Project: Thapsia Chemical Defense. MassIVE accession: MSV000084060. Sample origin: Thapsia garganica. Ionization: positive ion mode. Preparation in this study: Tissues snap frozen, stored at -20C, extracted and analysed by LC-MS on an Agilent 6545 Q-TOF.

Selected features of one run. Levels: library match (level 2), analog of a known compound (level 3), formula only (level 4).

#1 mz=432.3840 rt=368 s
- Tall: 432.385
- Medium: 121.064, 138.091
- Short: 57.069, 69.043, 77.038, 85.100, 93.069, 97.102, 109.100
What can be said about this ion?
Level 2: C28H49NO2 | [M+H]+ | CCCCCCCCCCCCCCCCCCCC(=O)NCCc1ccc(O)cc1 Chain isomers are possible.
Fragment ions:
- 432.385 C28H50NO2+ precursor
- 138.091 C8H12NO+
- 121.064 C8H9O+
- 93.069 C7H9+
- 57.069 C4H9+

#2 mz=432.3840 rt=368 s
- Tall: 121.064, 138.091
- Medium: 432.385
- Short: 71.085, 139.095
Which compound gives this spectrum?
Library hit: CCCCCCCCCCCCCCCCCCCC(=O)NCCc1ccc(O)cc1; C28H49NO2; [M+H]+. Chain isomers are possible.
Fragment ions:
- 432.385 C28H50NO2+ precursor
- 138.091 C8H12NO+
- 121.064 C8H9O+
- 71.085 C5H11+

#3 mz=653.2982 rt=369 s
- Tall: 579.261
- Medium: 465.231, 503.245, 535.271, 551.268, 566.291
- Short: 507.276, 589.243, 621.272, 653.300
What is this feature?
Likely formula C37H40N4O7 ([M+H]+, ion C37H41N4O7+).
Fragment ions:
- 653.300 C37H41N4O7+ precursor
- 621.272 C36H37N4O6+ loss of CH4O
- 589.243 C35H33N4O5+ loss of C2H8O2
- 579.261 C34H35N4O5+ loss of C3H6O2
- 566.291 C36H40NO5+ loss of CHN3O2
- 551.268 C35H37NO5+•
Chance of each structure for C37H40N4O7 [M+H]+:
- 0.25 C=Cc1c(C)c2cc3nc(c4c5nc(cc6[nH]c(cc1[nH]2)c(C)c6CC)C(C)=C5C(=O)OC4(OC)C(=O)OC)C(CCC(=O)OC)C3C
- 0.24 C=Cc1c2[nH]c(c1C)C=C1N=C(C(=C(O)C(=O)OC)C3=NC(=CC4=NC(=C2)C(C)=C4CC)C(C)=C3C(=O)OC)C(CCC(=O)OC)C1C
- 0.03 CCC1=C(C=O)c2cc3[nH]c(cc4nc(c5c6[nH]c(cc1n2)c(C)c6C(=O)C5(OC)C(=O)OC)C(CCC(=O)OC)C4C)c(C)c3CC (in silico)
- 0.48 other

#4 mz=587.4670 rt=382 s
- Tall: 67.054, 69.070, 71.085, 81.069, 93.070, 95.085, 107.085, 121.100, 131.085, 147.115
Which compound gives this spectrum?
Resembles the [M+H]+ spectrum of DG 36:6 (m/z 613.4827); the precursor differs by -C2H2. So [M+H]+ of C37H62O5. Treat the relationship as a lead only.
Fragment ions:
- 131.085 C10H11+
- 121.100 C9H13+
- 107.085 C8H11+
- 95.085 C7H11+
- 93.070 C7H9+
- 81.069 C6H9+
- 71.085 C5H11+
- 69.070 C5H9+
- 67.054 C5H7+

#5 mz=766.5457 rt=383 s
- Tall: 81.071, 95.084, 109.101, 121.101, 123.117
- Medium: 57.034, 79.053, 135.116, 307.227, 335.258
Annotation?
Ion formula probably C43H76NO10+.
Fragment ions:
- 335.258 C21H35O3+
- 307.227 C19H31O3+
- 135.116 C10H15+
- 123.117 C9H15+
- 121.101 C9H13+
- 109.101 C8H13+
- 95.084 C7H11+
- 79.053 C6H7+
- 57.034 C3H5O+

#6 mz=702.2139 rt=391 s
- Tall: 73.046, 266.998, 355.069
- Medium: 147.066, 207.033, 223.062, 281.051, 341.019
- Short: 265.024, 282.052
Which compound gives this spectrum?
No confident match or formula.

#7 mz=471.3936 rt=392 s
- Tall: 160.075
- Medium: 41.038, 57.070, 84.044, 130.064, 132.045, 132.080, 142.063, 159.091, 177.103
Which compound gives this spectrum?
Likely formula C30H50N2O2 ([M+H]+, ion C30H51N2O2+).
Fragment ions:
- 177.103 C10H13N2O+
- 160.075 C10H10NO+
- 159.091 C10H11N2+
- 132.080 C9H10N+
- 132.045 C8H6NO+
- 130.064 C9H8N+
- 84.044 C4H6NO+
- 57.070 C4H9+
- 41.038 C3H5+
Chance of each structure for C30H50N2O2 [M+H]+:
- 0.19 N-arachinoyl-5-hydroxytryptamide, CCCCCCCCCCCCCCCCCCCC(=O)NCCc1c[nH]c2ccc(O)cc12
- 0.81 other

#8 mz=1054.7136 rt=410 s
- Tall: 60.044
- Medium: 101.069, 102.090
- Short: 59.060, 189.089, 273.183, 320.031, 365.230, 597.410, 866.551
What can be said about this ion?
No confident match or formula.
